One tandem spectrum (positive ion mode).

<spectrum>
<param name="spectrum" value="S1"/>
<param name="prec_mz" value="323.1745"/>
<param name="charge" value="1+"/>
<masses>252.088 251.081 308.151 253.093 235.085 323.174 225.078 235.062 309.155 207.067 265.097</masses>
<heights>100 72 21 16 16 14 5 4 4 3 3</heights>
<assignment>"C15H12N2O2+•" "C15H11N2O2+ (C5H12 lost)" "C19H20N2O2+•" "" "C15H11N2O+ (C5H12O lost)" "precursor" "" "" "" "" ""</assignment>
</spectrum>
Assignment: Ion formula C20H23N2O2+; adduct and structure open. Class: Anthracenes. Confidence 1.00. Observed at 481 s.

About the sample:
Organism or sample type: Pseudomonas aeruginosa
Mass spectrometer: impact
Porcine gastric mucin % w/v: 0.5
Setting: static 24-well plate, 37 C
Medium: SCFM3 artificial sputum medium
Strain: PAO1
Time: 72 h
Project: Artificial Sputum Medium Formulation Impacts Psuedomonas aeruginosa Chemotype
Keywords: artificial sputum medium, ASM, Biofilm
Repository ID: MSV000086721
